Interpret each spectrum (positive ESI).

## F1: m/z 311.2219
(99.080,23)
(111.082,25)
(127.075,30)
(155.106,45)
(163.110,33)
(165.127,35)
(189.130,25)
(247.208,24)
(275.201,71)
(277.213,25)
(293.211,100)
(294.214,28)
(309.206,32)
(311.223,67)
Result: The ion is C18H31O4+. RT = 4.6 min.
Fragment ions: m/z 99.080 C6H11O+ | m/z 127.075 C7H11O2+ | m/z 155.106 C9H15O2+ | m/z 165.127 C11H17O+ | m/z 275.201 C18H27O2+ (loss of 2 H2O) | m/z 293.211 C18H29O3+ (loss of H2O) | m/z 311.223 C18H31O4+ precursor

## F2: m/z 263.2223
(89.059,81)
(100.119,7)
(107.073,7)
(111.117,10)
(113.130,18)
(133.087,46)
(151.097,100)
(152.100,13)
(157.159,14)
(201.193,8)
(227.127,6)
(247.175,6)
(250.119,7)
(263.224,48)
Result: Ion C14H31O4+, likely [M+H]+ of C14H30O4; structure open. RT = 5.4 min.
Fragment ions: m/z 111.117 C8H15+ | m/z 151.097 C6H15O4+ | m/z 157.159 C10H21O+ | m/z 263.224 C14H31O4+ precursor
Possible structures for C14H30O4 [M+H]+ (probability): 2-[2-(2-octoxyethoxy)ethoxy]ethanol, CCCCCCCCOCCOCCOCCO: 0.50 | 2-[2-[2-(2-ethylhexoxy)ethoxy]ethoxy]ethanol, CCCCC(CC)COCCOCCOCCO: 0.04 | none of these: 0.46

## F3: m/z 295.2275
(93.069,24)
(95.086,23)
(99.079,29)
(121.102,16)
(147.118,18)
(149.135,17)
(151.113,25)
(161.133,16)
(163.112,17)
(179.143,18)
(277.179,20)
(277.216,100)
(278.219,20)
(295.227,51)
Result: The ion is C18H31O3+. RT = 4.5 min.
Fragment ions: m/z 93.069 C7H9+ | m/z 95.086 C7H11+ | m/z 99.079 C6H11O+ | m/z 121.102 C9H13+ | m/z 147.118 C11H15+ | m/z 161.133 C12H17+ | m/z 163.112 C11H15O+ | m/z 179.143 C12H19O+ | m/z 277.216 C18H29O2+ (loss of H2O) | m/z 295.227 C18H31O3+ precursor

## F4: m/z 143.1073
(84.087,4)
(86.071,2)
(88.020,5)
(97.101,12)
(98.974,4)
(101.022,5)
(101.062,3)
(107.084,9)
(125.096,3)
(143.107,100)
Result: Ion C8H15O2+, likely [M+H]+ of C8H14O2; structure open. RT = 4.7 min.
Fragment ions: m/z 97.101 C7H13+ (loss of CH2O2) | m/z 107.084 C8H11+ (loss of 2 H2O) | m/z 125.096 C8H13O+ (loss of H2O) | m/z 143.107 C8H15O2+ precursor
Possible structures for C8H14O2 [M+H]+ (probability): CCCC1CCCC(=O)O1: 0.14 | 3,4,4-trimethyloxan-2-one, CC1C(=O)OCCC1(C)C: 0.08 | 7-methyloxocan-2-one, CC1CCCCC(=O)OC1: 0.06 | gamma-Octanolactone, CCCCC1CCC(=O)O1: 0.05 | none of these: 0.67

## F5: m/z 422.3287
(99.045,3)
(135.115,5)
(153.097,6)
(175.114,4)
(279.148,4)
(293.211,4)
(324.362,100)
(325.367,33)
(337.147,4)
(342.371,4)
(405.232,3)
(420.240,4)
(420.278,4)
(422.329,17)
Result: No confident match or formula. RT = 5.4 min

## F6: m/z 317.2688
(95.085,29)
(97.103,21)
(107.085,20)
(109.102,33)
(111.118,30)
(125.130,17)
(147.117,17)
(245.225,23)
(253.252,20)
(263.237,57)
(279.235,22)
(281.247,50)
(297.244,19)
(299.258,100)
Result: Ion C18H37O4+, likely [M+H]+ of C18H36O4; structure open. Likely class: Fatty Acyls. RT = 5.9 min.
Fragment ions: m/z 95.085 C7H11+ | m/z 107.085 C8H11+ | m/z 109.102 C8H13+ | m/z 111.118 C8H15+ | m/z 147.117 C11H15+ | m/z 245.225 C18H29+ (loss of H8O4) | m/z 253.252 C17H33O+ (loss of CH2O2 + H2O) | m/z 263.237 C18H31O+ (loss of 3 H2O) | m/z 281.247 C18H33O2+ (loss of 2 H2O) | m/z 299.258 C18H35O3+ (loss of H2O)
Possible structures for C18H36O4 [M+H]+ (probability): 9,10-Dihydroxystearic acid, CCCCCCCCC(O)C(O)CCCCCCCC(=O)O: 0.16 | none of these: 0.84

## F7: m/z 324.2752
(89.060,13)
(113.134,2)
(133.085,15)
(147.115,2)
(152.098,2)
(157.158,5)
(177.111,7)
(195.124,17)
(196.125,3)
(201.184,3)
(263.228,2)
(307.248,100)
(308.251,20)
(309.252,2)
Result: Ion C16H38NO5+, likely [M+NH4]+ of C16H34O5; structure open. Likely class: Organooxygen compounds. RT = 5.4 min.
Fragment ions: m/z 89.060 C4H9O2+ | m/z 133.085 C6H13O3+ | m/z 157.158 C10H21O+ | m/z 177.111 C8H17O4+ | m/z 195.124 C8H19O5+ | m/z 307.248 C16H35O5+ (loss of NH3)
Possible structures for C16H34O5 [M+NH4]+ (probability): CCCCCCCCOCCOCCOCCOCCO: 0.47 | 2-[2-[2-[2-(6-methylheptoxy)ethoxy]ethoxy]ethoxy]ethanol, CC(C)CCCCCOCCOCCOCCOCCO: 0.11 | 2-[2-[2-[2-(5-methylheptoxy)ethoxy]ethoxy]ethoxy]ethanol, CCC(C)CCCCOCCOCCOCCOCCO: 0.09 | 2-[2-[2-[2-(3-methylheptoxy)ethoxy]ethoxy]ethoxy]ethanol, CCCCC(C)CCOCCOCCOCCOCCO: 0.06 | none of these: 0.27

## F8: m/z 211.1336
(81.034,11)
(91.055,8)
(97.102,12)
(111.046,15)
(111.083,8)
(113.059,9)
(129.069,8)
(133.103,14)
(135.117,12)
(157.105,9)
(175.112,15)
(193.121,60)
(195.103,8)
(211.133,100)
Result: The ion is C12H19O3+. RT = 4.7 min.
Fragment ions: m/z 81.034 C5H5O+ | m/z 91.055 C7H7+ | m/z 97.102 C7H13+ | m/z 113.059 C6H9O2+ (loss of C6H10O) | m/z 129.069 C10H9+ (loss of C2H10O3) | m/z 135.117 C10H15+ (loss of C2H4O3) | m/z 175.112 C12H15O+ (loss of 2 H2O) | m/z 193.121 C12H17O2+ (loss of H2O) | m/z 195.103 C11H15O3+ (loss of CH4) | m/z 211.133 C12H19O3+ precursor

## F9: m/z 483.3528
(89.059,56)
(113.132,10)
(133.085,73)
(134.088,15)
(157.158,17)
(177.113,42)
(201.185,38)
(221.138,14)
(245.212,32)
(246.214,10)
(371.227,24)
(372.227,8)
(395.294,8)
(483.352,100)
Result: Ion C24H51O9+, likely [M+H]+ of C24H50O9; structure open. Likely class: Organooxygen compounds. RT = 5.5 min.
Fragment ions: m/z 89.059 C4H9O2+ | m/z 113.132 C8H17+ | m/z 133.085 C6H13O3+ | m/z 157.158 C10H21O+ | m/z 177.113 C8H17O4+ | m/z 201.185 C12H25O2+ | m/z 221.138 C10H21O5+ | m/z 245.212 C14H29O3+ | m/z 371.227 C16H35O9+ | m/z 483.352 C24H51O9+ precursor
Possible structures for C24H50O9 [M+H]+ (probability): CCCCCCCCOCCOCCOCCOCCOCCOCCOCCOCCO: 0.27 | none of these: 0.73

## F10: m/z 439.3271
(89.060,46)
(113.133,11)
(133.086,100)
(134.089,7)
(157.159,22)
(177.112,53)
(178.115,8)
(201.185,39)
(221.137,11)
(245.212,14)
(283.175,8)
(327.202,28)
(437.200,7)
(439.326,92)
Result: Ion C22H47O8+, likely [M+H]+ of C22H46O8; structure open. Likely class: Organooxygen compounds. RT = 5.5 min.
Fragment ions: m/z 89.060 C4H9O2+ | m/z 113.133 C8H17+ | m/z 133.086 C6H13O3+ | m/z 157.159 C10H21O+ | m/z 177.112 C8H17O4+ | m/z 201.185 C12H25O2+ | m/z 221.137 C10H21O5+ | m/z 245.212 C14H29O3+ | m/z 283.175 C12H27O7+ | m/z 327.202 C14H31O8+ | m/z 439.326 C22H47O8+ precursor
Possible structures for C22H46O8 [M+H]+ (probability): CCCCCCCCOCCOCCOCCOCCOCCOCCOCCO: 0.27 | none of these: 0.73

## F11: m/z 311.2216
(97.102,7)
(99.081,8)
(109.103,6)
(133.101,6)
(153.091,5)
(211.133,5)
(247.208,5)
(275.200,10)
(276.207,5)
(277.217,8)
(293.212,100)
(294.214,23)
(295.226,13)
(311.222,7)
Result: The ion is C18H31O4+. RT = 5.9 min.
Fragment ions: m/z 97.102 C7H13+ | m/z 99.081 C6H11O+ | m/z 133.101 C10H13+ | m/z 153.091 C9H13O2+ | m/z 211.133 C12H19O3+ | m/z 275.200 C18H27O2+ (loss of 2 H2O) | m/z 293.212 C18H29O3+ (loss of H2O) | m/z 311.222 C18H31O4+ precursor

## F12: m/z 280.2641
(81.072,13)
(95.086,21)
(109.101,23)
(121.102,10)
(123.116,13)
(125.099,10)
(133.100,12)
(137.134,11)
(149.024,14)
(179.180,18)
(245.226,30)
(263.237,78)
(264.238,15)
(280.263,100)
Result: The ion is C18H34NO+. RT = 5.9 min.
Fragment ions: m/z 95.086 C7H11+ | m/z 109.101 C8H13+ | m/z 123.116 C9H15+ | m/z 179.180 C13H23+ | m/z 245.226 C18H29+ (loss of H2O + NH3) | m/z 263.237 C18H31O+ (loss of NH3) | m/z 280.263 C18H34NO+ precursor

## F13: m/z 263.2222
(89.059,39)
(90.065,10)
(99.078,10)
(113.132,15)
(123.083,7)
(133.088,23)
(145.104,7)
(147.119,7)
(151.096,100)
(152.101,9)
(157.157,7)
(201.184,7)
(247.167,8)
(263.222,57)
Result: Ion C14H31O4+, likely [M+H]+ of C14H30O4; structure open. Likely class: Organooxygen compounds. RT = 5.4 min.
Fragment ions: m/z 113.132 C8H17+ | m/z 151.096 C6H15O4+ | m/z 201.184 C12H25O2+ (loss of C2H6O2) | m/z 263.222 C14H31O4+ precursor
Possible structures for C14H30O4 [M+H]+ (probability): 2-[2-(2-octoxyethoxy)ethoxy]ethanol, CCCCCCCCOCCOCCOCCO: 0.45 | 2-[2-[2-(2-ethylhexoxy)ethoxy]ethoxy]ethanol, CCCCC(CC)COCCOCCOCCO: 0.05 | none of these: 0.50

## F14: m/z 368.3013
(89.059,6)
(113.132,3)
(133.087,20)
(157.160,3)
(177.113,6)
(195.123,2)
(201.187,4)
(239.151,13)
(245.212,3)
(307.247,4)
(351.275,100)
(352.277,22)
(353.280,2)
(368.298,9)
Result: Ion C18H42NO6+, likely [M+NH4]+ of C18H38O6; structure open. Likely class: Organooxygen compounds. RT = 5.4 min.
Fragment ions: m/z 89.059 C4H9O2+ | m/z 133.087 C6H13O3+ | m/z 177.113 C8H17O4+ | m/z 307.247 C16H35O5+ (loss of C2H7NO) | m/z 351.275 C18H39O6+ (loss of NH3) | m/z 368.298 C18H42NO6+ precursor
Possible structures for C18H38O6 [M+NH4]+ (probability): 3,6,9,12,15-Pentaoxatricosan-1-ol, CCCCCCCCOCCOCCOCCOCCOCCO: 0.27 | CCC(C)CCCCOCCOCCOCCOCCOCCO: 0.08 | CC(C)CCCCCOCCOCCOCCOCCOCCO: 0.05 | CCCCC(C)CCOCCOCCOCCOCCOCCO: 0.04 | none of these: 0.56

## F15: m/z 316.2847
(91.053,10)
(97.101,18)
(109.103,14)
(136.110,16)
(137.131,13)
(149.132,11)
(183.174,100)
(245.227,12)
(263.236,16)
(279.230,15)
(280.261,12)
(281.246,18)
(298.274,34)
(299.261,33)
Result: The ion is C18H38NO3+. RT = 5.4 min.
Fragment ions: m/z 91.053 C7H7+ | m/z 97.101 C7H13+ | m/z 149.132 C11H17+ | m/z 183.174 C12H23O+ | m/z 245.227 C18H29+ (loss of H9NO3) | m/z 263.236 C18H31O+ (loss of 2 H2O + NH3) | m/z 281.246 C18H33O2+ (loss of H2O + NH3) | m/z 298.274 C18H36NO2+ (loss of H2O)

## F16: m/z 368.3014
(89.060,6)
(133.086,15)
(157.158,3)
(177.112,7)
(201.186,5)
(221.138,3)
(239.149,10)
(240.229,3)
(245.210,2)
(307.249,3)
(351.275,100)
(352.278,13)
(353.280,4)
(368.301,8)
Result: Ion C18H42NO6+, likely [M+NH4]+ of C18H38O6; structure open. Likely class: Organooxygen compounds. RT = 5.5 min.
Fragment ions: m/z 89.060 C4H9O2+ | m/z 133.086 C6H13O3+ | m/z 177.112 C8H17O4+ | m/z 201.186 C12H25O2+ | m/z 239.149 C10H23O6+ | m/z 351.275 C18H39O6+ (loss of NH3) | m/z 368.301 C18H42NO6+ precursor
Possible structures for C18H38O6 [M+NH4]+ (probability): 3,6,9,12,15-Pentaoxatricosan-1-ol, CCCCCCCCOCCOCCOCCOCCOCCO: 0.27 | CCC(C)CCCCOCCOCCOCCOCCOCCO: 0.08 | CC(C)CCCCCOCCOCCOCCOCCOCCO: 0.05 | CCCCC(C)CCOCCOCCOCCOCCOCCO: 0.04 | none of these: 0.56

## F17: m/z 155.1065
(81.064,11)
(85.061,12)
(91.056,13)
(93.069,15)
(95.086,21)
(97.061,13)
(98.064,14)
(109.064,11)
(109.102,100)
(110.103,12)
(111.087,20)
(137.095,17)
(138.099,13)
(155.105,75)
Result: The ion is C9H15O2+. RT = 4.6 min.
Fragment ions: m/z 93.069 C7H9+ (loss of C2H6O2) | m/z 95.086 C7H11+ (loss of C2H4O2) | m/z 109.102 C8H13+ (loss of CH2O2) | m/z 137.095 C9H13O+ (loss of H2O) | m/z 155.105 C9H15O2+ precursor

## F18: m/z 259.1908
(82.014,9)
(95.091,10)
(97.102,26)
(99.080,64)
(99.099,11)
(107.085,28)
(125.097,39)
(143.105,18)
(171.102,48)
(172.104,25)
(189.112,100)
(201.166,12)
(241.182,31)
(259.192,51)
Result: The ion is C14H27O4+. RT = 5.8 min.
Fragment ions: m/z 97.102 C7H13+ | m/z 99.080 C6H11O+ | m/z 107.085 C8H11+ | m/z 125.097 C8H13O+ | m/z 171.102 C9H15O3+ (loss of C5H12O) | m/z 189.112 C9H17O4+ (loss of C5H10) | m/z 259.192 C14H27O4+ precursor

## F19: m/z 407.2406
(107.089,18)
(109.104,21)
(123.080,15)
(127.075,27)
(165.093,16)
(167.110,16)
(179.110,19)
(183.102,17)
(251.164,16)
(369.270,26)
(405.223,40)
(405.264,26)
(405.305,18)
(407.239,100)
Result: Unassigned. RT = 4.8 min

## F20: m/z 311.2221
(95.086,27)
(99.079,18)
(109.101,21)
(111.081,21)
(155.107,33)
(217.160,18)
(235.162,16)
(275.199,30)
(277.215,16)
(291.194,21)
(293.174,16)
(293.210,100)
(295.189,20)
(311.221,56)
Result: The ion is C18H31O4+. RT = 4.7 min.
Fragment ions: m/z 95.086 C7H11+ | m/z 109.101 C8H13+ | m/z 111.081 C7H11O+ | m/z 155.107 C9H15O2+ | m/z 217.160 C15H21O+ (loss of C3H10O3) | m/z 275.199 C18H27O2+ (loss of 2 H2O) | m/z 293.210 C18H29O3+ (loss of H2O) | m/z 295.189 C17H27O4+ (loss of CH4) | m/z 311.221 C18H31O4+ precursor

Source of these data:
Listed for the study as a whole: Homo sapiens, environmental samples
Instrument: maXis
Preparation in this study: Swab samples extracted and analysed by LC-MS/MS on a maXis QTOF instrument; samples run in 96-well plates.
Material: house wall surface
Study: Amazon skin and environmental samples
